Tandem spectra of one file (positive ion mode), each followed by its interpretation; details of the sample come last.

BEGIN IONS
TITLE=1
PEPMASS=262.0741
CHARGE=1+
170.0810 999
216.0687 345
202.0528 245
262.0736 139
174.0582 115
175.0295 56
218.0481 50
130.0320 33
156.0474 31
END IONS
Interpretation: Assigned ions: 216.0687 C9H14NO3S+, 202.0528 C8H12NO3S+, 174.0582 C7H12NO2S+, 170.0810 C8H12NO3+. Tentative composition C10H16NO5S+. Class: Carboxylic acids and derivatives. Estimated probability 0.75. tR 3.1 min.

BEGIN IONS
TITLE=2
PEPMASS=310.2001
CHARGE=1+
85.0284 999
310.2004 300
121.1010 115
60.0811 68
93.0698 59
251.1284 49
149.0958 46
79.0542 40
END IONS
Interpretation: Peaks explained: 121.1010 C9H13+, 93.0698 C7H9+, 85.0284 C4H5O2+, 60.0811 C3H10N+. CAR 10:3, C17H27NO4, [M+H]+; acylcarnitine by its class-specific fragments. tR 3.9 min.

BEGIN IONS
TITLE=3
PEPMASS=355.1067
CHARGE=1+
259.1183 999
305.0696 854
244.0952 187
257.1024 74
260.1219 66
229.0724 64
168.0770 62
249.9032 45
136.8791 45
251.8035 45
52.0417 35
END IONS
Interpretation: Assigned ions: 305.0696 C13H13N4O3S+, 259.1183 C13H15N4O2+, 257.1024 C13H13N4O2+. Likely formula C14H18N4O5S ([M+H]+, ion C14H19N4O5S+). Estimated probability 0.94. tR 4.1 min.

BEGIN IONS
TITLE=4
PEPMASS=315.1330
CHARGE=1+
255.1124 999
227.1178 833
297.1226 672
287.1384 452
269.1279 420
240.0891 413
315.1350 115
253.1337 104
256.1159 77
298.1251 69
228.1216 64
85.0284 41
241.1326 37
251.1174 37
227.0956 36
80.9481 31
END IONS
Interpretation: Fragment formulas: 255.1124 C15H15N2O2+, 227.1178 C14H15N2O+. Likely formula C17H18N2O4 ([M+H]+, ion C17H19N2O4+). Estimated probability 0.99. tR 4.3 min.

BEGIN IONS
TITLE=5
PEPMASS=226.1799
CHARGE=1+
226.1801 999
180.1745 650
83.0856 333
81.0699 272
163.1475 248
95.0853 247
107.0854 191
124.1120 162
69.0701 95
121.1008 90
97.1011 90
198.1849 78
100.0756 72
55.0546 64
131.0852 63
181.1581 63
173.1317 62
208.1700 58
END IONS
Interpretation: Composition C13H24NO2+; not identified further. Estimated probability 1.00. tR 4.3 min.

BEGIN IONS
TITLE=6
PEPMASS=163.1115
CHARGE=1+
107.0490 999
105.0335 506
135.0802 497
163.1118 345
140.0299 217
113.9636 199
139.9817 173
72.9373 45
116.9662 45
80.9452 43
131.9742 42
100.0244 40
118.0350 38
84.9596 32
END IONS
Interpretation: Composition C11H15O+; not identified further. Estimated probability 0.99. tR 4.4 min.

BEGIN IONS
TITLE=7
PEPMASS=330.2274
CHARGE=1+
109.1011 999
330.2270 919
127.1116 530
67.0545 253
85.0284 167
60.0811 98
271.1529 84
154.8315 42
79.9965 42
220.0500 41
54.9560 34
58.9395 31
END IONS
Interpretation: Composition C17H32NO5+; not identified further. Estimated probability 1.00. tR 3.5 min.

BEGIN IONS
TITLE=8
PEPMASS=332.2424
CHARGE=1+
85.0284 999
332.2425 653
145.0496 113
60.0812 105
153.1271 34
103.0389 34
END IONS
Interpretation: Peaks explained: 145.0496 C6H9O4+, 85.0284 C4H5O2+, 60.0812 C3H10N+. Lipid: CAR 10:0;O (C17H33NO5, [M+H]+). tR 3.9 min.

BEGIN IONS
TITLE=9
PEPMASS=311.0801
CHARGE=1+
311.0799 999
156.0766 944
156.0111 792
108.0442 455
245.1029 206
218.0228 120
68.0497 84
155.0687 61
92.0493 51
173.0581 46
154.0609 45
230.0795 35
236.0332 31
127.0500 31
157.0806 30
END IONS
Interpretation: Peaks explained: 245.1029 C12H13N4O2+, 218.0228 C6H8N3O4S+, 156.0766 C6H10N3O2+, 156.0111 C6H6NO2S+, 108.0442 C6H6NO+, 92.0493 C6H6N+. [M+H]+, C12H14N4O4S, COc1cc(NS(=O)(=O)c2ccc(N)cc2)nc(OC)n1, Sulfadimethoxine [level 2] The spectrum does not separate it from Sulfadoxine (COc1ncnc(NS(=O)(=O)c2ccc(N)cc2)c1OC). (Benzenoids > Benzene and substituted derivatives). tR 3.6 min.

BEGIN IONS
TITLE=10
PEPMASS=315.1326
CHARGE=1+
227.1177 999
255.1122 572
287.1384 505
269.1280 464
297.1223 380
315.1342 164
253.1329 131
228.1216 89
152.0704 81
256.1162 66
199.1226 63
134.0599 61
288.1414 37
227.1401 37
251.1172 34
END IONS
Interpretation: Likely formula C17H18N2O4 ([M+H]+, ion C17H19N2O4+). Class: Tetrapyrroles and derivatives. Estimated probability 0.81. tR 3.8 min.
Possible structures for C17H18N2O4 [M+H]+ (probability): C=CC1=C(C)C(=O)NC1=Cc1[nH]c(C=O)c(CCC(=O)O)c1C (23%); C=CC1=C(C)C(=Cc2[nH]c(C=O)c(CCC(=O)O)c2C)NC1=O (6%); none of these (71%)

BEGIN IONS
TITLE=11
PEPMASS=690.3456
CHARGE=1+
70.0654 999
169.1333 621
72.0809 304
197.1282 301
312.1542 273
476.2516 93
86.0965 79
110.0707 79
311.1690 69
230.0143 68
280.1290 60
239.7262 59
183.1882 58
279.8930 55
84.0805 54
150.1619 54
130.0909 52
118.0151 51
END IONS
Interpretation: Fragment formulas: 312.1542 C14H22N3O5+, 197.1282 C10H17N2O2+, 169.1333 C9H17N2O+, 86.0965 C5H12N+, 72.0809 C4H10N+, 70.0654 C4H8N+. Likely formula C32H47N7O10 ([M+H]+, ion C32H48N7O10+). Class: Carboxylic acids and derivatives. Estimated probability 0.95. tR 3.0 min.
Possible structures for C32H47N7O10 [M+H]+ (probability): CC(C)C(N)C(=O)NC(CC(=O)O)C(=O)N1CCCC1C(=O)NC(C(=O)NC(CC(N)=O)C(=O)NC(Cc1ccccc1)C(=O)O)C(C)C (in silico) (21%); none of these (79%)

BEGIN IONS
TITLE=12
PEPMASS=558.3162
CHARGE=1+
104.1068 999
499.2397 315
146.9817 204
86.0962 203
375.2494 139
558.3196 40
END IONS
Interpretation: Assigned ions: 146.9817 C2H5NaO4P+, 104.1068 C5H14NO+, 86.0962 C5H12N+. Likely formula C26H50NO8P ([M+Na]+, ion C26H50NNaO8P+). Class: Glycerophospholipids. Estimated probability 0.98. tR 5.0 min.

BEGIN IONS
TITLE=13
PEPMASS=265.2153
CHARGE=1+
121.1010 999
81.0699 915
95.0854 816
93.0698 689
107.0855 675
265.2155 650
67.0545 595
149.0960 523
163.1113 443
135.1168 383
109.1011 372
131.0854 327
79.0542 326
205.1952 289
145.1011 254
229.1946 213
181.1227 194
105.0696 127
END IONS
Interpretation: Peaks explained: 121.1010 C9H13+, 107.0855 C8H11+, 95.0854 C7H11+, 93.0698 C7H9+, 81.0699 C6H9+, 67.0545 C5H7+. Composition C17H29O2+; not identified further. Class: Fatty Acyls. Estimated probability 1.00. tR 4.5 min.

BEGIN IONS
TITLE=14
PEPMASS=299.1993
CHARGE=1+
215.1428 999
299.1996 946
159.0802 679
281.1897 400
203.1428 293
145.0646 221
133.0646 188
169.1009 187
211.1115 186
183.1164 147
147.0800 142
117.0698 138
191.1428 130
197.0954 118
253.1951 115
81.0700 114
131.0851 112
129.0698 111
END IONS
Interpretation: Composition C20H27O2+; not identified further. Estimated probability 1.00. tR 5.1 min.

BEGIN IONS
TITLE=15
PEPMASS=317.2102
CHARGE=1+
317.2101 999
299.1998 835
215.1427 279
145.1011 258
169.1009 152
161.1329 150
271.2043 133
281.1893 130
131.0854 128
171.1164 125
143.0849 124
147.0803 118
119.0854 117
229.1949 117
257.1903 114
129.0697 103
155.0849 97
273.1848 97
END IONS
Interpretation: Composition C20H29O3+; not identified further. Estimated probability 1.00. tR 4.5 min.

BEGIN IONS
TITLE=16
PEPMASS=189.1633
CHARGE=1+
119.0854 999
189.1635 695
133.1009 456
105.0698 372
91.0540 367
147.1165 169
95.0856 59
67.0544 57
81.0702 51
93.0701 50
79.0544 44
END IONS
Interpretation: Composition C14H21+; not identified further. Estimated probability 1.00. tR 3.9 min.

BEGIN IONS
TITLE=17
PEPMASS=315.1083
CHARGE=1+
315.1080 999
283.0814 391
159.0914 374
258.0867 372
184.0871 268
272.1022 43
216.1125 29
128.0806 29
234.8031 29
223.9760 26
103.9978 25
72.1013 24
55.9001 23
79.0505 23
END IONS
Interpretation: Likely formula C15H14N4O4 ([M+H]+, ion C15H15N4O4+). Class: Pteridines and derivatives. Estimated probability 0.96. tR 3.1 min.

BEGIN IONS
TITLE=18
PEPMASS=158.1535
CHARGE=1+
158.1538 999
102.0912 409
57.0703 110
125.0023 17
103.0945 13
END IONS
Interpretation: Likely formula C9H19NO ([M+H]+, ion C9H20NO+). Estimated probability 0.98. tR 4.6 min.

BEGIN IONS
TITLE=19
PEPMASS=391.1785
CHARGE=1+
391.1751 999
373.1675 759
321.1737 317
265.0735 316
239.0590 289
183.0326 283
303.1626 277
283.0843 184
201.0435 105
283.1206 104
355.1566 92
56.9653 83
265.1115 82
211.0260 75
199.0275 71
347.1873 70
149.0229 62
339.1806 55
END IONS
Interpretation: Not annotated. tR 4.5 min.

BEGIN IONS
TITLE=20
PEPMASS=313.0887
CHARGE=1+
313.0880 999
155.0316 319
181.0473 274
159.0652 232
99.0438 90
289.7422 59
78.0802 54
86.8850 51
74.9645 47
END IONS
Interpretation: Likely formula C12H18O8 ([M+Na]+, ion C12H18NaO8+). Estimated probability 0.98. tR 3.6 min.
Possible structures for C12H18O8 [M+Na]+ (probability): COC(=O)CCC(=O)OCCOC(=O)CCC(=O)OC (17%); 2-(2-acetyloxypropanoyloxy)ethyl 2-acetyloxypropanoate, CC(=O)OC(C)C(=O)OCCOC(=O)C(C)OC(C)=O (11%); 2,3-diacetyloxypropyl 2-acetyloxypropanoate, CC(=O)OCC(COC(=O)C(C)OC(C)=O)OC(C)=O (10%); 2-(3-acetyloxypropanoyloxy)ethyl 3-acetyloxypropanoate, CC(=O)OCCC(=O)OCCOC(=O)CCOC(C)=O (9%); none of these (53%)

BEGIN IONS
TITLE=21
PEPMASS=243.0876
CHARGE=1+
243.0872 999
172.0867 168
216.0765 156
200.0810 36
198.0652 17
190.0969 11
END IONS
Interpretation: Putatively lumichrome (C12H10N4O2, [M+H]+): c1(=O)[nH]c(=O)[nH]c2nc3cc(C)c(C)cc3nc12. (Pteridines and derivatives). tR 3.2 min.

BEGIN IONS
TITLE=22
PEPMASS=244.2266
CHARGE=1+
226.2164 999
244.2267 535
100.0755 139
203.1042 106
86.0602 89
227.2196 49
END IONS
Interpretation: Likely formula C14H29NO2 ([M+H]+, ion C14H30NO2+). Estimated probability 0.95. tR 4.4 min.

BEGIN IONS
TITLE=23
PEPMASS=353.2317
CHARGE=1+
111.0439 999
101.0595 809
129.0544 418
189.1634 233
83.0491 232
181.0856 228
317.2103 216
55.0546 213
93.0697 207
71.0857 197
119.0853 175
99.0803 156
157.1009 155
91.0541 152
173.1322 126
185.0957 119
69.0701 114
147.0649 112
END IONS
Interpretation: Composition C20H33O5+; not identified further. Estimated probability 1.00. tR 3.9 min.

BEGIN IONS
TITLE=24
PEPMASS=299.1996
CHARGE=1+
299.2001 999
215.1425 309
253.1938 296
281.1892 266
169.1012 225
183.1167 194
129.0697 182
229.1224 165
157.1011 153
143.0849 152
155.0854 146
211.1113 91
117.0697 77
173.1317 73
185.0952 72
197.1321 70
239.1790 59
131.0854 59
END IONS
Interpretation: Composition C20H27O2+; not identified further. Estimated probability 1.00. tR 3.9 min.

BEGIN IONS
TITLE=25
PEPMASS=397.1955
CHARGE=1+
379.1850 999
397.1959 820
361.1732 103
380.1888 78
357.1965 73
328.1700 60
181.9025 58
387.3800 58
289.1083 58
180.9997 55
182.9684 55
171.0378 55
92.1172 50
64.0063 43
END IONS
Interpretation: No confident match or formula. tR 4.5 min.

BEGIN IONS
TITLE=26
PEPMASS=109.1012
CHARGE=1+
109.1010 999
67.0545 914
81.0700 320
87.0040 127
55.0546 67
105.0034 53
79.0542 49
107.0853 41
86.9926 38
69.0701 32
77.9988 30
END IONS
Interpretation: Assigned ions: 81.0700 C6H9+, 79.0542 C6H7+, 67.0545 C5H7+, 55.0546 C4H7+. Composition C8H13+; not identified further. Estimated probability 1.00. tR 3.2 min.

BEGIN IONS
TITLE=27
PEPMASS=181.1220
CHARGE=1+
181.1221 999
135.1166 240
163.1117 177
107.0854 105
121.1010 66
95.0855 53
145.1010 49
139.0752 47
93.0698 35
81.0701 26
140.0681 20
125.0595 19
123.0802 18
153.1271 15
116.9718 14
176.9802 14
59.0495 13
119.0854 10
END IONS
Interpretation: The precursor loses H2O (water) to 163.1117, CH2O2 (formic acid (or H2O + CO)) to 135.1166, C3H6O2 (methyl acetate or propionic acid) to 107.0854. C11H16O2, seen as [M+H]+. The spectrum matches Dihydroactinidiolide, CC1(C)CCCC2(C)OC(=O)C=C12 (MSI level 2). Class: Organoheterocyclic compounds > Benzofurans. tR 4.4 min.

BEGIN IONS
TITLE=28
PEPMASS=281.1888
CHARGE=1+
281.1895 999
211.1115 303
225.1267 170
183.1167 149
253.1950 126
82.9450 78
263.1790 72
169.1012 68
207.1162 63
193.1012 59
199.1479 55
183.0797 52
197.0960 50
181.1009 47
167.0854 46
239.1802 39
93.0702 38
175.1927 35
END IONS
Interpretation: Composition C20H25O+; not identified further. Estimated probability 0.97. tR 4.5 min.

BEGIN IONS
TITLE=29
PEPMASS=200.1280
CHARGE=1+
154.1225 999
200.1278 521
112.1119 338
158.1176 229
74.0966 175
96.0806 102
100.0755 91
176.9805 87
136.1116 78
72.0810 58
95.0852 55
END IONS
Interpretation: Peaks explained: 158.1176 C8H16NO2+, 154.1225 C9H16NO+, 112.1119 C7H14N+, 100.0755 C5H10NO+, 96.0806 C6H10N+, 74.0966 C4H12N+. Likely formula C10H17NO3 ([M+H]+, ion C10H18NO3+). Class: Carboxylic acids and derivatives. Estimated probability 0.97. tR 3.3 min.
Possible structures for C10H17NO3 [M+H]+ (probability): CC(=O)CC(C)=NC(C(=O)O)C(C)C (in silico) (15%); none of these (85%)

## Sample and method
Organism: Mus musculus
Acquired on: Q Exactive
Study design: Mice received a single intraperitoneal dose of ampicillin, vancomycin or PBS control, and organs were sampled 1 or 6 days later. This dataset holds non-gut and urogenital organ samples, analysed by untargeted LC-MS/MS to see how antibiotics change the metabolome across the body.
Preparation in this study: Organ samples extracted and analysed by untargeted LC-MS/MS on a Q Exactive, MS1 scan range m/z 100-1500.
Sex: female
Material: lung
Study: ABX 3D Mouse Plates 22-28
